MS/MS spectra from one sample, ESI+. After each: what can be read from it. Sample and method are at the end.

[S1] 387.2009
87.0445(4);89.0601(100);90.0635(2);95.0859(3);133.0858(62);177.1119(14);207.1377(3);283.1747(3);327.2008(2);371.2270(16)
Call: Likely formula C19H30O8 ([M+H]+, ion C19H31O8+). (p = 0.94). Eluted at 2.4 min.
Assigned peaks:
  177.1119: C8H17O4+
  133.0858: C6H13O3+
  89.0601: C4H9O2+
Ranked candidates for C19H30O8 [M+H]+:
  0.06 CC(=O)CCC1=C(C)C(=O)C(OC2OC(CO)C(O)C(O)C2O)CC1(C)C
  0.05 Citroside A, CC(=O)C=C=C1C(C)(C)CC(O)CC1(C)OC1OC(CO)C(O)C(O)C1O
  0.04 CC(=O)C=C(O)C1=C(C)CC(OC2OC(CO)C(O)C(O)C2O)CC1(C)C
  0.85 other

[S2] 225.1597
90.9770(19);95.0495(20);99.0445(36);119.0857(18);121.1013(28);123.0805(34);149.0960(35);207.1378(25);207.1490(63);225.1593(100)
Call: Tentative composition C12H21N2O2+. (p = 0.78). Eluted at 2.4 min.
Assigned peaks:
  225.1593: precursor
  207.1490: C12H19N2O+ (loss of H2O)
  149.0960: C10H13O+ (loss of C2H8N2O)
  123.0805: C8H11O+
  121.1013: C9H13+
  119.0857: C9H11+
  99.0445: C5H7O2+
  95.0495: C6H7O+

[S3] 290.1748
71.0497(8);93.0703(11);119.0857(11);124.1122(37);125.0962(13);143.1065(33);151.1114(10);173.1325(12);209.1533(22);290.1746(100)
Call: The ion is C17H24NO3+. (p = 0.99). Eluted at 2.5 min.
Assigned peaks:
  290.1746: precursor
  209.1533: C13H21O2+ (loss of C4H3NO)
  173.1325: C13H17+
  151.1114: C10H15O+
  143.1065: C8H15O2+
  125.0962: C8H13O+
  124.1122: C8H14N+
  119.0857: C9H11+
  93.0703: C7H9+
  71.0497: C4H7O+

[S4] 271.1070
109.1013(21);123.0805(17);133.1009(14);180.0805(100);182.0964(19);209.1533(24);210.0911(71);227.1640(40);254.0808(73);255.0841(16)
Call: The ion is C15H15N2O3+. (p = 0.91). Eluted at 2.9 min.
Assigned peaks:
  254.0808: C15H12NO3+ (loss of NH3)
  210.0911: C14H12NO+ (loss of CH3NO2)
  182.0964: C13H12N+ (loss of C2H3NO3)
  180.0805: C13H10N+ (loss of C2H5NO3)
  123.0805: C8H11O+
Ranked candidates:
  0.16 10,11-Dihydro-10,11-dihydroxycarbamazepine, NC(=O)N1c2ccccc2C(O)C(O)c2ccccc21 as [M+H]+
  0.05 O=C(O)N1c2ccccc2C2OC2c2ccccc21 as [M+NH4]+ (in silico)
  0.04 5-oxo-6H-benzo[b][1]benzazepine-11-carboxylic acid, O=C1Cc2ccccc2N(C(=O)O)c2ccccc21 as [M+NH4]+
  0.75 other

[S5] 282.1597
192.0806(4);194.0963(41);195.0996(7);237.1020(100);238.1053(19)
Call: Likely formula C17H19N3O ([M+H]+, ion C17H20N3O+). Class: Benzazepines. (p = 0.99). Eluted at 3.7 min.
Assigned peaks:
  237.1020: C15H13N2O+ (loss of C2H7N)
  194.0963: C14H12N+ (loss of C3H8N2O)
  192.0806: C14H10N+ (loss of C3H10N2O)
Ranked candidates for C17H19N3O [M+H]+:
  0.14 CN(C)C1Cc2ccccc2N(C(N)=O)c2ccccc21 (in silico)
  0.86 other

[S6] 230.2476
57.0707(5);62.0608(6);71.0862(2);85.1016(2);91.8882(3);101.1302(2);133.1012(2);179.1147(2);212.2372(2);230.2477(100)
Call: Likely formula C14H31NO ([M+H]+, ion C14H32NO+). (p = 0.92). Eluted at 4.3 min.
Assigned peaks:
  230.2477: precursor
  212.2372: C14H30N+ (loss of H2O)
  85.1016: C6H13+
  71.0862: C5H11+
  62.0608: C2H8NO+
  57.0707: C4H9+

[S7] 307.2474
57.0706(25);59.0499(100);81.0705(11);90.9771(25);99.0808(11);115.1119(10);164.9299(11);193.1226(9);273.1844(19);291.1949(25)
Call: Likely formula C16H34O5 ([M+H]+, ion C16H35O5+). Class: Organooxygen compounds. (p = 0.97). Eluted at 4.5 min.
Assigned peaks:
  115.1119: C7H15O+
  99.0808: C6H11O+
  81.0705: C6H9+
  59.0499: C3H7O+
  57.0706: C4H9+
Ranked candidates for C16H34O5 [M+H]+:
  0.28 CCCCOCC(C)OCC(C)OCC(C)OCC(C)O
  0.05 3-[3-[3-(3-butoxypropoxy)propoxy]propoxy]propan-1-ol, CCCCOCCCOCCCOCCCOCCCO
  0.04 2-[2-[2-(2-butoxypropoxy)propoxy]propoxy]propan-1-ol, CCCCOC(C)COC(C)COC(C)COC(C)CO
  0.63 other

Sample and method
Organism: Homo sapiens
Mass spectrometer: Q Exactive
Study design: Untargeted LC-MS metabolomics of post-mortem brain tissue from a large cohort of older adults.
Sample metadata: material: brain tissue
Dataset: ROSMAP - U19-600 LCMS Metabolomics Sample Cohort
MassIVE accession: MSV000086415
